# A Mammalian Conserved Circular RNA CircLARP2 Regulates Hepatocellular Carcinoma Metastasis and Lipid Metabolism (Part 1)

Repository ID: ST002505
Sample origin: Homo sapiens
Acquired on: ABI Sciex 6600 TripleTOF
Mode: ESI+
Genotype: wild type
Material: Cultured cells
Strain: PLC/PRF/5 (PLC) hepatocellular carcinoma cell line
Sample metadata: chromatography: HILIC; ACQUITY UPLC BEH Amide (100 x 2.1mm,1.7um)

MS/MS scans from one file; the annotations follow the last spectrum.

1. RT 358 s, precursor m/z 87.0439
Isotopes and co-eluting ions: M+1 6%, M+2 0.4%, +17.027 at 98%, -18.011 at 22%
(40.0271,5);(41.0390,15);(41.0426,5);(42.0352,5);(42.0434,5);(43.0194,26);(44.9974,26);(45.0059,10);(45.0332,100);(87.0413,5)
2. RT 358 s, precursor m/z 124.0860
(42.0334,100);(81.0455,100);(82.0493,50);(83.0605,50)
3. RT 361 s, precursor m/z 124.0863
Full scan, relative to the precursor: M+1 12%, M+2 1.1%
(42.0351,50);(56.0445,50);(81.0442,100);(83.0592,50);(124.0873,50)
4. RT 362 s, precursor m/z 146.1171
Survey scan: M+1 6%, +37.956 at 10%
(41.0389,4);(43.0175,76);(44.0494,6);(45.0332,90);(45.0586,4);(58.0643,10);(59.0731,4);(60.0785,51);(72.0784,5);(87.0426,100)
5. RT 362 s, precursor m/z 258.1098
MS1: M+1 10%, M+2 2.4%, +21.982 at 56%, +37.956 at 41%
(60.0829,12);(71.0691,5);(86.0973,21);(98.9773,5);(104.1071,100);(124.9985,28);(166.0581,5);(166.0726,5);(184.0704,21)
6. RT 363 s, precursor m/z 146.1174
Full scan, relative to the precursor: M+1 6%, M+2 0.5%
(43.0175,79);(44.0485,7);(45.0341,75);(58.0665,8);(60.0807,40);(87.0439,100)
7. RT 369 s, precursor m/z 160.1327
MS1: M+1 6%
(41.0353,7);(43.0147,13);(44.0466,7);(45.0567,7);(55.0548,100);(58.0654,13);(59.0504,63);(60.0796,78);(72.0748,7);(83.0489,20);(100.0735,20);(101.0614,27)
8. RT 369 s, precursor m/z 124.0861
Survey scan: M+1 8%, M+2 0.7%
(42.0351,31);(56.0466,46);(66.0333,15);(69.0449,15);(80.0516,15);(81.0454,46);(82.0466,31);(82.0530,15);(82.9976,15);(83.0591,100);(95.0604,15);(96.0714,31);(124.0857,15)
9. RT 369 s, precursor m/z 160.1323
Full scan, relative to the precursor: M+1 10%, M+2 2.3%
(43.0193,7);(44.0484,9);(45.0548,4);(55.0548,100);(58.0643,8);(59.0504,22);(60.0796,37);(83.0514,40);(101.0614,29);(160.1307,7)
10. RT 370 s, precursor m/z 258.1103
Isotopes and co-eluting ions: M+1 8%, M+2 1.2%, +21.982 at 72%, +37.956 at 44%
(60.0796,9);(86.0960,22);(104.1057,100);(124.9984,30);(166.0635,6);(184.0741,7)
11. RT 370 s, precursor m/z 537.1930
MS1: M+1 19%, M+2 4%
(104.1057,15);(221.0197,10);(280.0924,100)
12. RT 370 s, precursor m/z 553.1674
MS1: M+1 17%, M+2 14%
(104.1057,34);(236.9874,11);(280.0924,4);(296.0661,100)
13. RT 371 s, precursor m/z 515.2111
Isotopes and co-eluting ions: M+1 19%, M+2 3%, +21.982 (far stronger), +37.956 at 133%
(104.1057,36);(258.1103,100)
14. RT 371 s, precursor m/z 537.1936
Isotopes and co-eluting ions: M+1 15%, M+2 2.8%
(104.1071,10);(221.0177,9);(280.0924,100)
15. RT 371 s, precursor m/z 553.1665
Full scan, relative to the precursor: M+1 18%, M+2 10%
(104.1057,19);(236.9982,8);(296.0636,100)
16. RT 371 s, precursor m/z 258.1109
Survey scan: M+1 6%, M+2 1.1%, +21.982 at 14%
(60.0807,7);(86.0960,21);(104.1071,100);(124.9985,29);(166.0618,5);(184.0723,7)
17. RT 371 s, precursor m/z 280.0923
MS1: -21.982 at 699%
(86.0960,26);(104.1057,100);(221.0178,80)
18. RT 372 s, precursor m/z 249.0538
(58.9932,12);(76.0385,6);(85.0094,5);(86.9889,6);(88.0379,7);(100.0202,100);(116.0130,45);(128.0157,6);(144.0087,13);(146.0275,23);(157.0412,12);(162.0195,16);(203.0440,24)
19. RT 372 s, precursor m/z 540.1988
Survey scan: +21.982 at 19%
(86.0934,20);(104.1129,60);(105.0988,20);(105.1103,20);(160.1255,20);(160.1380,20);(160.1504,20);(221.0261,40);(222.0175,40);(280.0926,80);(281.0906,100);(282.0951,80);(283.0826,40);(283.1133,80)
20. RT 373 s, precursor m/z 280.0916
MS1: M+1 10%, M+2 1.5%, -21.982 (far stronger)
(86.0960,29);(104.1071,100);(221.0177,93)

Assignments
1 (87.0439): C4H7O2+; most likely C4H6O2 as [M+H]+. No structure assigned.
Ranked candidates for C4H6O2 [M+H]+: beta-Butyrolactone, CC1CC(=O)O1: 0.22; Crotonic acid, CC=CC(=O)O: 0.07; CC(=O)C(C)=O: 0.03; Vinyl acetate, C=COC(C)=O: 0.03; something else: 0.65
Annotated peaks: 45.0332 = C2H5O+ (loss of C2H2O); 44.9974 = CHO2+ (loss of C3H6); 41.0390 = C3H5+ (loss of CH2O2)
2 (124.0860): Ion formula C6H10N3+; adduct and structure open. May be an in-source fragment.
Annotated peaks: 83.0605 = C4H7N2+ (loss of C2H3N); 81.0455 = C4H5N2+ (loss of C2H5N); 42.0334 = C2H4N+ (loss of C4H6N2)
3 (124.0863): Ion formula C6H10N3+; adduct and structure open. May be an in-source fragment.
Annotated peaks: 124.0873 = precursor; 83.0592 = C4H7N2+ (loss of C2H3N); 81.0442 = C4H5N2+ (loss of C2H5N); 42.0351 = C2H4N+ (loss of C4H6N2)
4 (146.1171): [M+H]+ of Deoxycarnitine (C7H15NO2); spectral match. C[N+](C)(C)CCCC(=O)[O-]. (Fatty Acyls).
Annotated peaks: 87.0426 = C4H7O2+ (loss of C3H9N); 58.0643 = C3H8N+ dimethyliminium; 45.0332 = C2H5O+; 44.0494 = C2H6N+; 43.0175 = C2H3O+; 41.0389 = C3H5+
5 (258.1098): Neutral formula C8H20NO6P ([M+H]+); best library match Glycero-3-phosphocholine, SMILES C[N+](C)(C)CCOP(=O)([O-])OCC(O)CO.
Annotated peaks: 124.9985 = C2H6O4P+; 104.1071 = C5H14NO+; 86.0973 = C5H12N+
6 (146.1174): Deoxycarnitine, C7H16NO2, [M]+, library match (level 2). SMILES C[N+](C)(C)CCCC(=O)O.
Annotated peaks: 87.0439 = C4H7O2+ (loss of C3H9N); 60.0807 = C3H10N+ protonated trimethylamine; 45.0341 = C2H5O+; 44.0485 = C2H6N+; 43.0175 = C2H3O+
7 (160.1327): C8H18NO2, seen as [M]+. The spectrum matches 5-Aminovaleric acid betaine, C[N+](C)(C)CCCCC(=O)O (MSI level 2).
Annotated peaks: 83.0489 = C5H7O+ (loss of C3H11NO); 60.0796 = C3H10N+ protonated trimethylamine; 59.0504 = C3H7O+; 58.0654 = C3H8N+ dimethyliminium; 55.0548 = C4H7+
8 (124.0861): Ion formula C6H10N3+; adduct and structure open. May be an in-source fragment.
Annotated peaks: 124.0857 = precursor; 95.0604 = C5H7N2+ (loss of CH3N); 83.0591 = C4H7N2+ (loss of C2H3N); 81.0454 = C4H5N2+ (loss of C2H5N); 69.0449 = C3H5N2+ (loss of C3H5N); 66.0333 = C4H4N+ (loss of C2H6N2); 42.0351 = C2H4N+ (loss of C4H6N2)
9 (160.1323): Level 2: 5-Aminovaleric acid betaine | C8H18NO2 | [M]+ | C[N+](C)(C)CCCCC(=O)O. Compound class: Lipids and lipid-like molecules > Fatty Acyls.
Annotated peaks: 60.0796 = C3H10N+ protonated trimethylamine; 59.0504 = C3H7O+; 58.0643 = C3H8N+ dimethyliminium; 55.0548 = C4H7+; 44.0484 = C2H6N+
10 (258.1103): Putatively Glycero-3-phosphocholine (C8H20NO6P, [M+H]+): C[N+](C)(C)CCOP(=O)([O-])OCC(O)CO. Belongs to Glycerophospholipids.
Annotated peaks: 184.0741 = C5H15NO4P+ (loss of C3H6O2); 166.0635 = C5H13NO3P+ (loss of C3H8O3); 124.9984 = C2H6O4P+; 104.1057 = C5H14NO+; 86.0960 = C5H12N+; 60.0796 = C3H10N+
11 (537.1930): Ion formula C16H40N2NaO12P2+; adduct and structure open. Likely class: Glycerophospholipids.
Annotated peaks: 104.1057 = C5H14NO+
12 (553.1674): Ion formula C16H40KN2O12P2+; adduct and structure open. This ion alone may not settle the call.
Annotated peaks: 104.1057 = C5H14NO+
13 (515.2111): Ion formula C16H41N2O12P2+; adduct and structure open. Likely class: Glycerophospholipids.
Annotated peaks: 104.1057 = C5H14NO+
14 (537.1936): Ion formula C16H40N2NaO12P2+; adduct and structure open.
Annotated peaks: 104.1071 = C5H14NO+
15 (553.1665): Ion formula C16H40KN2O12P2+; adduct and structure open. This ion alone may not settle the call.
Annotated peaks: 104.1057 = C5H14NO+
16 (258.1109): C8H20NO6P, seen as [M+H]+. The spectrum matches Glycero-3-phosphocholine, C[N+](C)(C)CCOP(=O)([O-])OCC(O)CO (MSI level 2). (Lipids and lipid-like molecules / Glycerophospholipids).
Annotated peaks: 184.0723 = C5H15NO4P+ (loss of C3H6O2); 166.0618 = C5H13NO3P+ (loss of C3H8O3); 124.9985 = C2H6O4P+; 104.1071 = C5H14NO+; 86.0960 = C5H12N+; 60.0807 = C3H10N+
17 (280.0923): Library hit: Glycero-3-phosphocholine; C8H20NO6P; [M+Na]+; C[N+](C)(C)CCOP(=O)([O-])OCC(O)CO. Class: Lipids and lipid-like molecules > Glycerophospholipids. Co-elutes with 11, which gives this ion as a fragment: possibly formed in the source.
Annotated peaks: 221.0178 = C5H11NaO6P+ (loss of C3H9N); 104.1057 = C5H14NO+ choline; 86.0960 = C5H12N+
18 (249.0538): C8H13N2O5S+; most likely C8H12N2O5S as [M+H]+. No structure assigned. Likely class: Carboxylic acids and derivatives.
Ranked candidates for C8H12N2O5S [M+H]+: CC1(C(=O)O)NC(C(=O)NCC(=O)O)CS1 (in silico): 0.17; O=C(O)CNC(=O)C1CSCC(C(=O)O)N1 (in silico): 0.03; something else: 0.80
Annotated peaks: 146.0275 = C5H8NO2S+; 128.0157 = C5H6NOS+; 100.0202 = C4H6NS+; 88.0379 = C3H6NO2+; 86.9889 = C3H3OS+; 85.0094 = C4H5S+; 76.0385 = C2H6NO2+
19 (540.1988): Level 4: C25H27FN7O6+.
Annotated peaks: 160.1504 = C9H19FN+
20 (280.0916): [M+Na]+ of Glycero-3-phosphocholine (C8H20NO6P); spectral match. C[N+](C)(C)CCOP(=O)([O-])OCC(O)CO. Belongs to Glycerophospholipids. Possibly an in-source product of 14.
Annotated peaks: 221.0177 = C5H11NaO6P+ (loss of C3H9N); 104.1071 = C5H14NO+ choline; 86.0960 = C5H12N+
